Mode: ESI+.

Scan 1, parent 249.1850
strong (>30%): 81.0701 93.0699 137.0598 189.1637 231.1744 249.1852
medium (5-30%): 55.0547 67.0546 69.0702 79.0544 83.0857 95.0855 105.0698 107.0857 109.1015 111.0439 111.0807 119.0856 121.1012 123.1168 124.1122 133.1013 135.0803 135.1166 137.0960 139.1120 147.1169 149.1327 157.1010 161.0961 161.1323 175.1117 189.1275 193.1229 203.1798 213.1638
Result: The ion is C16H25O2+. Confidence 1.00. RT = 5.1 min.
Annotated peaks: 55.0547 C4H7+ (loss of C12H18O2); 67.0546 C5H7+ (loss of C11H18O2); 69.0702 C5H9+ (loss of C11H16O2); 79.0544 C6H7+ (loss of C10H18O2); 81.0701 C6H9+ (loss of C10H16O2); 83.0857 C6H11+ (loss of C10H14O2); 93.0699 C7H9+ (loss of C9H16O2); 95.0855 C7H11+ (loss of C9H14O2); 105.0698 C8H9+ (loss of C8H16O2); 107.0857 C8H11+ (loss of C8H14O2); 109.1015 C8H13+ (loss of C8H12O2); 111.0439 C6H7O2+ (loss of C10H18); 111.0807 C7H11O+ (loss of C9H14O); 119.0856 C9H11+ (loss of C7H14O2); 123.1168 C9H15+ (loss of C7H10O2); 135.0803 C9H11O+ (loss of C7H14O); 137.0598 C8H9O2+ (loss of C8H16); 137.0960 C9H13O+ (loss of C7H12O); 139.1120 C9H15O+ (loss of C7H10O); 149.1327 C11H17+ (loss of C5H8O2); 161.0961 C11H13O+ (loss of C5H12O); 161.1323 C12H17+ (loss of C4H8O2); 175.1117 C12H15O+ (loss of C4H10O); 189.1275 C13H17O+ (loss of C3H8O); 189.1637 C14H21+ (loss of C2H4O2); 193.1229 C12H17O2+ (loss of C4H8); 203.1798 C15H23+ (loss of CH2O2); 213.1638 C16H21+ (loss of 2 H2O); 231.1744 C16H23O+ (loss of H2O); 249.1852 C16H25O2+ (precursor)

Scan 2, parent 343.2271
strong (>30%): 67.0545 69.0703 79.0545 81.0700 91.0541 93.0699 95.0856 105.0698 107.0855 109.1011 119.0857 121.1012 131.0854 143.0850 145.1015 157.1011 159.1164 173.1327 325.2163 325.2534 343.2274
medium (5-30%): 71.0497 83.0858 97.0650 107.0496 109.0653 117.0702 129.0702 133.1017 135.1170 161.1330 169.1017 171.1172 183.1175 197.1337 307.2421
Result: The ion is C22H31O3+. Confidence 1.00. RT = 5.1 min.
Annotated peaks: 67.0545 C5H7+; 69.0703 C5H9+; 71.0497 C4H7O+; 79.0545 C6H7+; 81.0700 C6H9+; 83.0858 C6H11+; 91.0541 C7H7+; 93.0699 C7H9+; 95.0856 C7H11+; 97.0650 C6H9O+; 105.0698 C8H9+; 107.0496 C7H7O+; 107.0855 C8H11+; 109.0653 C7H9O+; 109.1011 C8H13+; 117.0702 C9H9+; 119.0857 C9H11+; 129.0702 C10H9+; 131.0854 C10H11+; 143.0850 C11H11+; 157.1011 C12H13+ (loss of C10H18O3); 159.1164 C12H15+ (loss of C10H16O3); 161.1330 C12H17+ (loss of C10H14O3); 169.1017 C13H13+ (loss of C9H18O3); 171.1172 C13H15+ (loss of C9H16O3); 173.1327 C13H17+ (loss of C9H14O3); 183.1175 C14H15+ (loss of C8H16O3); 325.2163 C22H29O2+ (loss of H2O); 343.2274 C22H31O3+ (precursor)

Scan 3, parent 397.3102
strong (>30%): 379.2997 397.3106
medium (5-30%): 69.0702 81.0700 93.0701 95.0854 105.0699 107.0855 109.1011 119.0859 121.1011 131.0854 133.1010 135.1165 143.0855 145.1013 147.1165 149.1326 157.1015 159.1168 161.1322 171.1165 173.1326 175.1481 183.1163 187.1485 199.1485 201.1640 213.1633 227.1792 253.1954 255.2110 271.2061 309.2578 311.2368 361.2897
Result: The ion is C27H41O2+. Likely class: Steroids and steroid derivatives. Confidence 1.00. RT = 5.1 min.
Annotated peaks: 69.0702 C5H9+; 81.0700 C6H9+; 93.0701 C7H9+; 95.0854 C7H11+; 105.0699 C8H9+; 107.0855 C8H11+; 109.1011 C8H13+; 119.0859 C9H11+; 131.0854 C10H11+; 143.0855 C11H11+; 149.1326 C11H17+; 157.1015 C12H13+; 159.1168 C12H15+; 161.1322 C12H17+; 171.1165 C13H15+; 173.1326 C13H17+; 175.1481 C13H19+; 183.1163 C14H15+; 187.1485 C14H19+; 199.1485 C15H19+ (loss of C12H22O2); 201.1640 C15H21+ (loss of C12H20O2); 213.1633 C16H21+ (loss of C11H20O2); 227.1792 C17H23+ (loss of C10H18O2); 253.1954 C19H25+ (loss of C8H16O2); 255.2110 C19H27+ (loss of C8H14O2); 271.2061 C19H27O+ (loss of C8H14O); 309.2578 C23H33+ (loss of C4H8O2); 311.2368 C22H31O+ (loss of C5H10O); 361.2897 C27H37+ (loss of 2 H2O); 379.2997 C27H39O+ (loss of H2O); 397.3106 C27H41O2+ (precursor)

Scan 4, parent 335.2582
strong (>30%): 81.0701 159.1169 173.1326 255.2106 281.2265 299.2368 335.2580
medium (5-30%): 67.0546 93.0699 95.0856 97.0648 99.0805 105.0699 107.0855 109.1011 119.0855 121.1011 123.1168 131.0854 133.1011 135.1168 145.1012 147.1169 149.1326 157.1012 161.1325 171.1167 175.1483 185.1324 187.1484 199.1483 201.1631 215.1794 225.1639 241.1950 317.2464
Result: Ion C21H35O3+, likely [M+H]+ of C21H34O3; structure open. Likely class: Steroids and steroid derivatives. Confidence 0.82. RT = 5.1 min.
Annotated peaks: 67.0546 C5H7+; 81.0701 C6H9+; 93.0699 C7H9+; 95.0856 C7H11+; 97.0648 C6H9O+; 99.0805 C6H11O+; 105.0699 C8H9+; 107.0855 C8H11+; 109.1011 C8H13+; 119.0855 C9H11+; 123.1168 C9H15+; 131.0854 C10H11+; 149.1326 C11H17+ (loss of C10H18O3); 157.1012 C12H13+ (loss of C9H22O3); 159.1169 C12H15+ (loss of C9H20O3); 161.1325 C12H17+ (loss of C9H18O3); 171.1167 C13H15+ (loss of C8H20O3); 173.1326 C13H17+ (loss of C8H18O3); 175.1483 C13H19+ (loss of C8H16O3); 187.1484 C14H19+ (loss of C7H16O3); 201.1631 C15H21+ (loss of C6H14O3); 215.1794 C16H23+ (loss of C5H12O3); 241.1950 C18H25+ (loss of C3H10O3); 255.2106 C19H27+ (loss of C2H8O3); 281.2265 C21H29+ (loss of 3 H2O); 299.2368 C21H31O+ (loss of 2 H2O); 335.2580 C21H35O3+ (precursor)
Chance of each structure for C21H34O3 [M+H]+: CC(=O)C1CCC2C3CC(O)C4CC(O)CCC4(C)C3CCC12C (17%); 5alpha-pregnan-3alpha,11beta-diol-20-one, CC(=O)C1CCC2C3CCC4CC(O)CCC4(C)C3C(O)CC12C (15%); CC(=O)C1(O)CCC2C3CCC4CC(O)CCC4(C)C3CCC21C (12%); 3alpha,12alpha-Dihydroxy-5beta-pregnan-20-one, CC(=O)C1CCC2C3CCC4CC(O)CCC4(C)C3CC(O)C12C (9%); CC(=O)C1CC(O)C2C3CCC4CCCCC4(C)C3CC(O)C12C (4%); not listed (43%)

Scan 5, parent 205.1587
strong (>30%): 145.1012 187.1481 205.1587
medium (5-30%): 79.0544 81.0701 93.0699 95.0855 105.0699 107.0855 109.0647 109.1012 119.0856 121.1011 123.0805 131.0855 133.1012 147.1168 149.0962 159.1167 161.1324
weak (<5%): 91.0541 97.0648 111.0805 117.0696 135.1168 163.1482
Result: The ion is C14H21O+. Confidence 1.00. RT = 5.1 min.
Annotated peaks: 79.0544 C6H7+ (loss of C8H14O); 81.0701 C6H9+ (loss of C8H12O); 91.0541 C7H7+ (loss of C7H14O); 93.0699 C7H9+ (loss of C7H12O); 95.0855 C7H11+ (loss of C7H10O); 97.0648 C6H9O+ (loss of C8H12); 105.0699 C8H9+ (loss of C6H12O); 107.0855 C8H11+ (loss of C6H10O); 109.0647 C7H9O+ (loss of C7H12); 109.1012 C8H13+ (loss of C6H8O); 111.0805 C7H11O+ (loss of C7H10); 117.0696 C9H9+ (loss of C5H12O); 119.0856 C9H11+ (loss of C5H10O); 123.0805 C8H11O+ (loss of C6H10); 131.0855 C10H11+ (loss of C4H10O); 149.0962 C10H13O+ (loss of C4H8); 159.1167 C12H15+ (loss of C2H6O); 161.1324 C12H17+ (loss of C2H4O); 163.1482 C12H19+ (loss of C2H2O); 187.1481 C14H19+ (loss of H2O); 205.1587 C14H21O+ (precursor)

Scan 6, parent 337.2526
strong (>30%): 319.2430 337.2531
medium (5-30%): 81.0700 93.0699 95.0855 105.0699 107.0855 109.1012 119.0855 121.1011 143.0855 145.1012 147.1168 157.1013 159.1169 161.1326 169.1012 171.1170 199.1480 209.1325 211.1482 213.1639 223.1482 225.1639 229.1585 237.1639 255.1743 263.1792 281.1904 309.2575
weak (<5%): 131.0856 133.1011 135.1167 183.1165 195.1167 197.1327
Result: The ion is C24H33O+. Confidence 0.90. RT = 5.1 min.
Annotated peaks: 81.0700 C6H9+; 93.0699 C7H9+; 95.0855 C7H11+; 105.0699 C8H9+; 107.0855 C8H11+; 109.1012 C8H13+; 119.0855 C9H11+; 131.0856 C10H11+; 143.0855 C11H11+ (loss of C13H22O); 157.1013 C12H13+ (loss of C12H20O); 159.1169 C12H15+ (loss of C12H18O); 161.1326 C12H17+ (loss of C12H16O); 169.1012 C13H13+ (loss of C11H20O); 171.1170 C13H15+ (loss of C11H18O); 183.1165 C14H15+ (loss of C10H18O); 195.1167 C15H15+ (loss of C9H18O); 197.1327 C15H17+ (loss of C9H16O); 199.1480 C15H19+ (loss of C9H14O); 209.1325 C16H17+ (loss of C8H16O); 211.1482 C16H19+ (loss of C8H14O); 213.1639 C16H21+ (loss of C8H12O); 223.1482 C17H19+ (loss of C7H14O); 225.1639 C17H21+ (loss of C7H12O); 229.1585 C16H21O+ (loss of C8H12); 237.1639 C18H21+ (loss of C6H12O); 255.1743 C18H23O+ (loss of C6H10); 263.1792 C20H23+ (loss of C4H10O); 281.1904 C20H25O+ (loss of C4H8); 309.2575 C23H33+ (loss of CO); 319.2430 C24H31+ (loss of H2O); 337.2531 C24H33O+ (precursor)

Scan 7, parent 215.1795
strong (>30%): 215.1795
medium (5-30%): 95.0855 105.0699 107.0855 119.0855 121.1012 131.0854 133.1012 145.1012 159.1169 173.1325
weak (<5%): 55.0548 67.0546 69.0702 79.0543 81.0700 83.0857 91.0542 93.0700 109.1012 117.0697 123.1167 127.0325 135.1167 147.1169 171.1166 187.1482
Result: The ion is C16H23+. Confidence 1.00. RT = 5.2 min.
Annotated peaks: 55.0548 C4H7+ (loss of C12H16); 67.0546 C5H7+ (loss of C11H16); 69.0702 C5H9+ (loss of C11H14); 79.0543 C6H7+ (loss of C10H16); 81.0700 C6H9+ (loss of C10H14); 83.0857 C6H11+ (loss of C10H12); 91.0542 C7H7+ (loss of C9H16); 93.0700 C7H9+ (loss of C9H14); 95.0855 C7H11+ (loss of C9H12); 105.0699 C8H9+ (loss of C8H14); 107.0855 C8H11+ (loss of C8H12); 109.1012 C8H13+ (loss of C8H10); 117.0697 C9H9+ (loss of C7H14); 119.0855 C9H11+ (loss of C7H12); 123.1167 C9H15+ (loss of C7H8); 131.0854 C10H11+ (loss of C6H12); 159.1169 C12H15+ (loss of C4H8); 171.1166 C13H15+ (loss of C3H8); 173.1325 C13H17+ (loss of C3H6); 187.1482 C14H19+ (loss of C2H4); 215.1795 C16H23+ (precursor)

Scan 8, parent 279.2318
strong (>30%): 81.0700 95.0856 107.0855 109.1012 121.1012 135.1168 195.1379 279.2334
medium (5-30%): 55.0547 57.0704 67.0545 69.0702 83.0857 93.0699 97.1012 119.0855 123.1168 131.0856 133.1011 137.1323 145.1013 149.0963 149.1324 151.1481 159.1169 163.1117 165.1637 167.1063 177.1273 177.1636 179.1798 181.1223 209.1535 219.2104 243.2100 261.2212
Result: The ion is C18H31O2+. Likely class: Fatty Acyls. Confidence 1.00. RT = 5.2 min.
Annotated peaks: 55.0547 C4H7+; 57.0704 C4H9+; 67.0545 C5H7+; 69.0702 C5H9+; 81.0700 C6H9+ (loss of C12H22O2); 83.0857 C6H11+ (loss of C12H20O2); 93.0699 C7H9+ (loss of C11H22O2); 95.0856 C7H11+ (loss of C11H20O2); 97.1012 C7H13+ (loss of C11H18O2); 107.0855 C8H11+ (loss of C10H20O2); 109.1012 C8H13+ (loss of C10H18O2); 119.0855 C9H11+ (loss of C9H20O2); 123.1168 C9H15+ (loss of C9H16O2); 131.0856 C10H11+ (loss of C8H20O2); 137.1323 C10H17+ (loss of C8H14O2); 149.0963 C10H13O+ (loss of C8H18O); 149.1324 C11H17+ (loss of C7H14O2); 151.1481 C11H19+ (loss of C7H12O2); 163.1117 C11H15O+ (loss of C7H16O); 165.1637 C12H21+ (loss of C6H10O2); 167.1063 C10H15O2+ (loss of C8H16); 177.1273 C12H17O+ (loss of C6H14O); 177.1636 C13H21+ (loss of C5H10O2); 179.1798 C13H23+ (loss of C5H8O2); 181.1223 C11H17O2+ (loss of C7H14); 195.1379 C12H19O2+ (loss of C6H12); 209.1535 C13H21O2+ (loss of C5H10); 219.2104 C16H27+ (loss of C2H4O2); 243.2100 C18H27+ (loss of 2 H2O); 261.2212 C18H29O+ (loss of H2O); 279.2334 C18H31O2+ (precursor)

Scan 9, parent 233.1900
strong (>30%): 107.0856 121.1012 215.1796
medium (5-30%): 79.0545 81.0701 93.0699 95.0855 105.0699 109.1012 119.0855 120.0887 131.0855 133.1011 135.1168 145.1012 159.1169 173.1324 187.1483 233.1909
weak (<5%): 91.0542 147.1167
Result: The ion is C16H25O+. Confidence 1.00. RT = 5.2 min.
Annotated peaks: 79.0545 C6H7+ (loss of C10H18O); 81.0701 C6H9+ (loss of C10H16O); 91.0542 C7H7+ (loss of C9H18O); 93.0699 C7H9+ (loss of C9H16O); 95.0855 C7H11+ (loss of C9H14O); 105.0699 C8H9+ (loss of C8H16O); 107.0856 C8H11+ (loss of C8H14O); 109.1012 C8H13+ (loss of C8H12O); 119.0855 C9H11+ (loss of C7H14O); 131.0855 C10H11+ (loss of C6H14O); 159.1169 C12H15+ (loss of C4H10O); 173.1324 C13H17+ (loss of C3H8O); 187.1483 C14H19+ (loss of C2H6O); 215.1796 C16H23+ (loss of H2O); 233.1909 C16H25O+ (precursor)

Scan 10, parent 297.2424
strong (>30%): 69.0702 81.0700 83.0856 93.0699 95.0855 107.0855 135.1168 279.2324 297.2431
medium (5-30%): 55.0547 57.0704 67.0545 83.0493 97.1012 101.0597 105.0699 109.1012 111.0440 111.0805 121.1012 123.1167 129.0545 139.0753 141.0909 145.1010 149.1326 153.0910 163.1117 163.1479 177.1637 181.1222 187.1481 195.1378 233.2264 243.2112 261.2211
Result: The ion is C18H33O3+. Confidence 1.00. RT = 5.2 min.
Annotated peaks: 55.0547 C4H7+; 57.0704 C4H9+; 67.0545 C5H7+; 69.0702 C5H9+; 81.0700 C6H9+; 83.0493 C5H7O+; 83.0856 C6H11+; 93.0699 C7H9+; 95.0855 C7H11+; 97.1012 C7H13+; 101.0597 C5H9O2+ (loss of C13H24O); 105.0699 C8H9+ (loss of C10H24O3); 107.0855 C8H11+ (loss of C10H22O3); 109.1012 C8H13+ (loss of C10H20O3); 111.0440 C6H7O2+ (loss of C12H26O); 111.0805 C7H11O+ (loss of C11H22O2); 123.1167 C9H15+ (loss of C9H18O3); 129.0545 C6H9O3+ (loss of C12H24); 139.0753 C8H11O2+ (loss of C10H22O); 141.0909 C8H13O2+ (loss of C10H20O); 149.1326 C11H17+ (loss of C7H16O3); 153.0910 C9H13O2+ (loss of C9H20O); 163.1117 C11H15O+ (loss of C7H18O2); 163.1479 C12H19+ (loss of C6H14O3); 177.1637 C13H21+ (loss of C5H12O3); 181.1222 C11H17O2+ (loss of C7H16O); 195.1378 C12H19O2+ (loss of C6H14O); 233.2264 C17H29+ (loss of CH2O2 + H2O); 243.2112 C18H27+ (loss of 3 H2O); 261.2211 C18H29O+ (loss of 2 H2O); 279.2324 C18H31O2+ (loss of H2O); 297.2431 C18H33O3+ (precursor)

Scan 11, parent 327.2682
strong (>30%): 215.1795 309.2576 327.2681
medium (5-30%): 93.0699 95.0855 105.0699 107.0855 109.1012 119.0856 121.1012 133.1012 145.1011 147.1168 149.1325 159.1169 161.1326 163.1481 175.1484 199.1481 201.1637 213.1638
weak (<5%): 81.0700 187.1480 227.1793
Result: The ion is C23H35O+. Likely class: Steroids and steroid derivatives. Confidence 1.00. RT = 5.2 min.
Annotated peaks: 81.0700 C6H9+; 93.0699 C7H9+; 95.0855 C7H11+; 105.0699 C8H9+; 107.0855 C8H11+; 109.1012 C8H13+; 119.0856 C9H11+; 149.1325 C11H17+ (loss of C12H18O); 159.1169 C12H15+ (loss of C11H20O); 161.1326 C12H17+ (loss of C11H18O); 163.1481 C12H19+ (loss of C11H16O); 175.1484 C13H19+ (loss of C10H16O); 187.1480 C14H19+ (loss of C9H16O); 199.1481 C15H19+ (loss of C8H16O); 201.1637 C15H21+ (loss of C8H14O); 213.1638 C16H21+ (loss of C7H14O); 215.1795 C16H23+ (loss of C7H12O); 227.1793 C17H23+ (loss of C6H12O); 309.2576 C23H33+ (loss of H2O); 327.2681 C23H35O+ (precursor)

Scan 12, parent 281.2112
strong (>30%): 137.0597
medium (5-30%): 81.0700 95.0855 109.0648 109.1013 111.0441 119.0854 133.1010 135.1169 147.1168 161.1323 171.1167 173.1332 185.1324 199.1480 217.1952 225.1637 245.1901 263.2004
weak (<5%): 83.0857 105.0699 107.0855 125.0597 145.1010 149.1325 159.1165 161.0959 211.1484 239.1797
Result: The ion is C17H29O3+. Confidence 0.99. RT = 5.2 min.
Annotated peaks: 81.0700 C6H9+; 83.0857 C6H11+ (loss of C11H18O3); 95.0855 C7H11+ (loss of C10H18O3); 105.0699 C8H9+ (loss of C9H20O3); 107.0855 C8H11+ (loss of C9H18O3); 109.0648 C7H9O+ (loss of C10H20O2); 109.1013 C8H13+ (loss of C9H16O3); 111.0441 C6H7O2+ (loss of C11H22O); 119.0854 C9H11+ (loss of C8H18O3); 125.0597 C7H9O2+ (loss of C10H20O); 137.0597 C8H9O2+ (loss of C9H20O); 149.1325 C11H17+ (loss of C6H12O3); 161.1323 C12H17+ (loss of C5H12O3); 185.1324 C14H17+ (loss of C3H12O3); 199.1480 C15H19+ (loss of C2H10O3); 211.1484 C16H19+ (loss of CH10O3); 217.1952 C16H25+ (loss of CH2O2 + H2O); 245.1901 C17H25O+ (loss of 2 H2O); 263.2004 C17H27O2+ (loss of H2O)

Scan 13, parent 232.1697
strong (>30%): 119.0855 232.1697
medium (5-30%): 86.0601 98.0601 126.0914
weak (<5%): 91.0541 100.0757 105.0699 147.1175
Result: The ion is C15H22NO+. Likely class: Benzene and substituted derivatives. Confidence 1.00. RT = 5.2 min.
Annotated peaks: 86.0601 C4H8NO+ (loss of C11H14); 91.0541 C7H7+ (loss of C8H15NO); 98.0601 C5H8NO+ (loss of C10H14); 100.0757 C5H10NO+ (loss of C10H12); 105.0699 C8H9+ (loss of C7H13NO); 119.0855 C9H11+ (loss of C6H11NO); 126.0914 C7H12NO+ (loss of C8H10); 232.1697 C15H22NO+ (precursor)

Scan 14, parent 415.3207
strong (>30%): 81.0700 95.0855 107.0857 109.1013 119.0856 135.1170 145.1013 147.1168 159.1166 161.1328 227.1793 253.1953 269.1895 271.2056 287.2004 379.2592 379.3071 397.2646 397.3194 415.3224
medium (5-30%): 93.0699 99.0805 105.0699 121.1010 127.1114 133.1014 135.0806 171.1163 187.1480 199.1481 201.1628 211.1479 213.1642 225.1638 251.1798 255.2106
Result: The ion is C27H43O3+. Confidence 0.98. RT = 5.2 min.
Annotated peaks: 81.0700 C6H9+; 93.0699 C7H9+; 95.0855 C7H11+; 99.0805 C6H11O+; 105.0699 C8H9+; 107.0857 C8H11+; 109.1013 C8H13+; 119.0856 C9H11+; 127.1114 C8H15O+; 135.0806 C9H11O+; 159.1166 C12H15+; 161.1328 C12H17+; 171.1163 C13H15+; 187.1480 C14H19+; 199.1481 C15H19+; 211.1479 C16H19+; 213.1642 C16H21+; 225.1638 C17H21+ (loss of C10H22O3); 227.1793 C17H23+ (loss of C10H20O3); 253.1953 C19H25+ (loss of C8H18O3); 255.2106 C19H27+ (loss of C8H16O3); 269.1895 C19H25O+ (loss of C8H18O2); 271.2056 C19H27O+ (loss of C8H16O2); 287.2004 C19H27O2+ (loss of C8H16O); 415.3224 C27H43O3+ (precursor)

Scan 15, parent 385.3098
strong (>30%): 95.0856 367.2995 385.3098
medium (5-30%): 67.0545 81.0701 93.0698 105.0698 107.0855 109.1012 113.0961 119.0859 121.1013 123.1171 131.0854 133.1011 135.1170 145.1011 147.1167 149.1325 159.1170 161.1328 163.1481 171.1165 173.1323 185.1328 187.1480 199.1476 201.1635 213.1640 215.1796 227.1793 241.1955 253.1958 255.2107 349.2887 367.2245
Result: The ion is C26H41O2+. Likely class: Steroids and steroid derivatives. Confidence 0.99. RT = 5.2 min.
Annotated peaks: 67.0545 C5H7+; 81.0701 C6H9+; 93.0698 C7H9+; 95.0856 C7H11+; 105.0698 C8H9+; 107.0855 C8H11+; 109.1012 C8H13+; 113.0961 C7H13O+; 119.0859 C9H11+; 123.1171 C9H15+; 131.0854 C10H11+; 149.1325 C11H17+; 159.1170 C12H15+; 161.1328 C12H17+; 163.1481 C12H19+; 171.1165 C13H15+; 173.1323 C13H17+; 185.1328 C14H17+; 187.1480 C14H19+ (loss of C12H22O2); 199.1476 C15H19+ (loss of C11H22O2); 201.1635 C15H21+ (loss of C11H20O2); 213.1640 C16H21+ (loss of C10H20O2); 215.1796 C16H23+ (loss of C10H18O2); 227.1793 C17H23+ (loss of C9H18O2); 241.1955 C18H25+ (loss of C8H16O2); 253.1958 C19H25+ (loss of C7H16O2); 255.2107 C19H27+ (loss of C7H14O2); 349.2887 C26H37+ (loss of 2 H2O); 367.2995 C26H39O+ (loss of H2O); 385.3098 C26H41O2+ (precursor)

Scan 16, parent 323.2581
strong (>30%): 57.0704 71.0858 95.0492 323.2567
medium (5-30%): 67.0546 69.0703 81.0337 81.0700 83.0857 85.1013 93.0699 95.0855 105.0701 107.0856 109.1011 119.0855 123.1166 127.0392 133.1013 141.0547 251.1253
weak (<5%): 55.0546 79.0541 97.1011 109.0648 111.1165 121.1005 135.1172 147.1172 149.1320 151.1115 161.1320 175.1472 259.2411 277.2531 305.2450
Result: Ion C20H35O3+, likely [M+H]+ of C20H34O3; structure open. Confidence 0.70. RT = 5.3 min.
Annotated peaks: 55.0546 C4H7+; 57.0704 C4H9+; 67.0546 C5H7+; 69.0703 C5H9+; 71.0858 C5H11+; 79.0541 C6H7+; 81.0337 C5H5O+; 81.0700 C6H9+; 83.0857 C6H11+; 85.1013 C6H13+; 93.0699 C7H9+; 95.0492 C6H7O+; 95.0855 C7H11+; 97.1011 C7H13+; 105.0701 C8H9+; 107.0856 C8H11+; 109.0648 C7H9O+; 109.1011 C8H13+; 111.1165 C8H15+; 119.0855 C9H11+; 123.1166 C9H15+; 127.0392 C6H7O3+ (loss of C14H28); 141.0547 C7H9O3+ (loss of C13H26); 149.1320 C11H17+ (loss of C9H18O3); 151.1115 C10H15O+ (loss of C10H20O2); 161.1320 C12H17+ (loss of C8H18O3); 259.2411 C19H31+ (loss of CH2O2 + H2O); 277.2531 C19H33O+ (loss of CH2O2); 323.2567 C20H35O3+ (precursor)
Chance of each structure for C20H34O3 [M+H]+: CCCCCCCCCCCCCCc1ccc(CC(=O)O)o1 (in silico) (14%); 3-[(E)-hexadec-1-enyl]oxolane-2,5-dione, CCCCCCCCCCCCCCC=CC1CC(=O)OC1=O (6%); not listed (80%)

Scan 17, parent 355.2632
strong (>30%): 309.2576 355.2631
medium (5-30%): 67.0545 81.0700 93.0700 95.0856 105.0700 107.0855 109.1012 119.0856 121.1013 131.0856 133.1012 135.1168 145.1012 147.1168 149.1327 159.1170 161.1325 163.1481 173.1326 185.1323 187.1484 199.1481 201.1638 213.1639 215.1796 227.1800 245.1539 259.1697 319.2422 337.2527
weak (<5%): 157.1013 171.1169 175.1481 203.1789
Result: The ion is C24H35O2+. Likely class: Steroids and steroid derivatives. Confidence 1.00. RT = 5.3 min.
Annotated peaks: 67.0545 C5H7+; 81.0700 C6H9+; 93.0700 C7H9+; 95.0856 C7H11+; 105.0700 C8H9+; 107.0855 C8H11+; 109.1012 C8H13+; 119.0856 C9H11+; 131.0856 C10H11+; 149.1327 C11H17+; 157.1013 C12H13+ (loss of C12H22O2); 159.1170 C12H15+ (loss of C12H20O2); 161.1325 C12H17+ (loss of C12H18O2); 163.1481 C12H19+ (loss of C12H16O2); 171.1169 C13H15+ (loss of C11H20O2); 173.1326 C13H17+ (loss of C11H18O2); 175.1481 C13H19+ (loss of C11H16O2); 185.1323 C14H17+ (loss of C10H18O2); 187.1484 C14H19+ (loss of C10H16O2); 199.1481 C15H19+ (loss of C9H16O2); 201.1638 C15H21+ (loss of C9H14O2); 203.1789 C15H23+ (loss of C9H12O2); 213.1639 C16H21+ (loss of C8H14O2); 215.1796 C16H23+ (loss of C8H12O2); 227.1800 C17H23+ (loss of C7H12O2); 245.1539 C16H21O2+ (loss of C8H14); 259.1697 C17H23O2+ (loss of C7H12); 309.2576 C23H33+ (loss of CH2O2); 319.2422 C24H31+ (loss of 2 H2O); 337.2527 C24H33O+ (loss of H2O); 355.2631 C24H35O2+ (precursor)

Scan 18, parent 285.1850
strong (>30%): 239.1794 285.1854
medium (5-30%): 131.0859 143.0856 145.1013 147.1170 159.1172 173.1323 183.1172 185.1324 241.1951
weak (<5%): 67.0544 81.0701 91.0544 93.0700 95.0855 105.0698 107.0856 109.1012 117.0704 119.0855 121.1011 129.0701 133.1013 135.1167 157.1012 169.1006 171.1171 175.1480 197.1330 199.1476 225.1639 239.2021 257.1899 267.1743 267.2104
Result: The ion is C19H25O2+. Confidence 0.99. RT = 5.3 min.
Annotated peaks: 67.0544 C5H7+; 81.0701 C6H9+; 91.0544 C7H7+ (loss of C12H18O2); 93.0700 C7H9+ (loss of C12H16O2); 95.0855 C7H11+ (loss of C12H14O2); 105.0698 C8H9+ (loss of C11H16O2); 107.0856 C8H11+ (loss of C11H14O2); 109.1012 C8H13+ (loss of C11H12O2); 117.0704 C9H9+ (loss of C10H16O2); 119.0855 C9H11+ (loss of C10H14O2); 129.0701 C10H9+ (loss of C9H16O2); 131.0859 C10H11+ (loss of C9H14O2); 143.0856 C11H11+ (loss of C8H14O2); 157.1012 C12H13+ (loss of C7H12O2); 159.1172 C12H15+ (loss of C7H10O2); 169.1006 C13H13+ (loss of C6H12O2); 171.1171 C13H15+ (loss of C6H10O2); 173.1323 C13H17+ (loss of C6H8O2); 175.1480 C13H19+ (loss of C6H6O2); 183.1172 C14H15+ (loss of C5H10O2); 185.1324 C14H17+ (loss of C5H8O2); 197.1330 C15H17+ (loss of C4H8O2); 199.1476 C15H19+ (loss of C4H6O2); 225.1639 C17H21+ (loss of C2H4O2); 239.1794 C18H23+ (loss of CH2O2); 241.1951 C18H25+ (loss of CO2); 257.1899 C18H25O+ (loss of CO); 267.1743 C19H23O+ (loss of H2O); 285.1854 C19H25O2+ (precursor)

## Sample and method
Source given for the study: environmental samples
Instrument: Q Exactive
Study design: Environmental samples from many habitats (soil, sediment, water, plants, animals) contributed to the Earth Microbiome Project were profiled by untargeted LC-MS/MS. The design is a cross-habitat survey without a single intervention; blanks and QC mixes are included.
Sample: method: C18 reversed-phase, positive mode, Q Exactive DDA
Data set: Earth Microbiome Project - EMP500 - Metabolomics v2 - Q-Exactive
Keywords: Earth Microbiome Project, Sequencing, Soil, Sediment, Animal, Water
